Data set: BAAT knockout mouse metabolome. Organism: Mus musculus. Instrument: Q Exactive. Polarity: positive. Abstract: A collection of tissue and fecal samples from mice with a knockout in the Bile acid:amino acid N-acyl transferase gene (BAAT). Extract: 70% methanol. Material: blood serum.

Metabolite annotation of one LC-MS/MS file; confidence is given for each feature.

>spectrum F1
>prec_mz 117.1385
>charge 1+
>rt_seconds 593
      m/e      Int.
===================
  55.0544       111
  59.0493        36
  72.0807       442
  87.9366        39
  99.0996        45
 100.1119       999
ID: Ion C6H17N2+, likely [M+H]+ of C6H16N2; structure open.
Peak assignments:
  55.0544 C4H7+
  72.0807 C4H10N+
  100.1119 C6H14N+

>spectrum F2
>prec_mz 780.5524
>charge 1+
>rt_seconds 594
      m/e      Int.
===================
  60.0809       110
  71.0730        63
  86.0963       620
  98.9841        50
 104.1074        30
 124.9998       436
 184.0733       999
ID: phosphatidylcholine; PC 36:5; C44H78NO8P; [M+H]+. Only the total of carbons and double bonds is known.
Peak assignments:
  60.0809 C3H10N+
  86.0963 C5H12N+
  98.9841 H4O4P+
  124.9998 C2H6O4P+
  184.0733 C5H15NO4P+

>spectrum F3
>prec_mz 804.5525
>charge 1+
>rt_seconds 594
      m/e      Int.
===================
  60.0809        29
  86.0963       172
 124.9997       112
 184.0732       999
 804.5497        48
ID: phosphatidylcholine; PC 38:7; C46H78NO8P; [M+H]+.
Peak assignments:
  86.0963 C5H12N+
  124.9997 C2H6O4P+
  184.0732 C5H15NO4P+
  804.5497 C46H79NO8P+ precursor

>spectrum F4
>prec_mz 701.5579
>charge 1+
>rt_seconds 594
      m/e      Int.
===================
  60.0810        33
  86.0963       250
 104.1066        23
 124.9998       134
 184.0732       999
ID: SM 34:2;O2, C39H77N2O6P, [M+H]+; sphingomyelin by its class-specific fragments.
Peak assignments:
  86.0963 C5H12N+
  124.9998 C2H6O4P+
  184.0732 C5H15NO4P+

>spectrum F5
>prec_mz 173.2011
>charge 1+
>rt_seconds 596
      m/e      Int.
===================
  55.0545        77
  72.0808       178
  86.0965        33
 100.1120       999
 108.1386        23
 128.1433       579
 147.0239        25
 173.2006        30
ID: Ion C10H25N2+, likely [M+H]+ of C10H24N2; structure open.
Peak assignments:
  55.0545 C4H7+
  72.0808 C4H10N+
  100.1120 C6H14N+
  128.1433 C8H18N+
  173.2006 C10H25N2+ precursor
Chance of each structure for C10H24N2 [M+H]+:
  1-N,1-N,3-N-triethylbutane-1,3-diamine, CCNC(C)CCN(CC)CC, p=0.13
  not listed, p=0.87

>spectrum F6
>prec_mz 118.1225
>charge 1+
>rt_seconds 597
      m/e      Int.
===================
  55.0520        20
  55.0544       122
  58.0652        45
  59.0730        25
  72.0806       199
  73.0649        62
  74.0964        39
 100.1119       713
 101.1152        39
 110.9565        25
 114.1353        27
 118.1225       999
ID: Ion C6H16NO+, likely [M+H]+ of C6H15NO; structure open.
Peak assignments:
  55.0544 C4H7+
  58.0652 C3H8N+
  72.0806 C4H10N+
  73.0649 C4H9O+
  74.0964 C4H12N+
  100.1119 C6H14N+
  118.1225 C6H16NO+ precursor
Chance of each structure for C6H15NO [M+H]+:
  N,N-Diethylethanolamine, CCN(CC)CCO, p=0.37
  3-(ethylamino)butan-2-ol, CCNC(C)C(C)O, p=0.07
  not listed, p=0.56

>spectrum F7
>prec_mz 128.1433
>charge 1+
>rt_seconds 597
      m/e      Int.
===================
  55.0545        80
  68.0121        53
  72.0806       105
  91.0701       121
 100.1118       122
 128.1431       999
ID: Ion C8H18N+, likely [M+H]+ of C8H17N; structure open.
Peak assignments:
  55.0545 C4H7+
  72.0806 C4H10N+
  100.1118 C6H14N+
  128.1431 C8H18N+ precursor

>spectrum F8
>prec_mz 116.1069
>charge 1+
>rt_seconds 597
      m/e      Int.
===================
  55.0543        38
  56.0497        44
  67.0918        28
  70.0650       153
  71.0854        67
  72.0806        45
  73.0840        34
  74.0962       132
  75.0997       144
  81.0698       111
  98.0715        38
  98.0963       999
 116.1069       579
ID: Composition C6H14NO+; not identified further.
Peak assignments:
  56.0497 C3H6N+
  70.0650 C4H8N+
  71.0854 C5H11+
  72.0806 C4H10N+
  74.0962 C4H12N+
  81.0698 C6H9+
  98.0963 C6H12N+
  116.1069 C6H14NO+ precursor

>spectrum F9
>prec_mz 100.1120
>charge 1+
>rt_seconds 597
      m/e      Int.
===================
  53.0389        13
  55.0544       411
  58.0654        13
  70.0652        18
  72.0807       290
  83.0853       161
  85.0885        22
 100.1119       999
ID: Composition C6H14N+; not identified further.
Peak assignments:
  55.0544 C4H7+
  70.0652 C4H8N+
  72.0807 C4H10N+
  83.0853 C6H11+
  100.1119 C6H14N+ precursor

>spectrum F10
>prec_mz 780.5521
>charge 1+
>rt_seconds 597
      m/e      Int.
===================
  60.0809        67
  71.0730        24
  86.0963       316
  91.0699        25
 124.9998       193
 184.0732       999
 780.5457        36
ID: Lipid: PC 36:5 (C44H78NO8P, [M+H]+).
Peak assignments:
  60.0809 C3H10N+
  86.0963 C5H12N+
  124.9998 C2H6O4P+
  184.0732 C5H15NO4P+
  780.5457 C44H79NO8P+ precursor
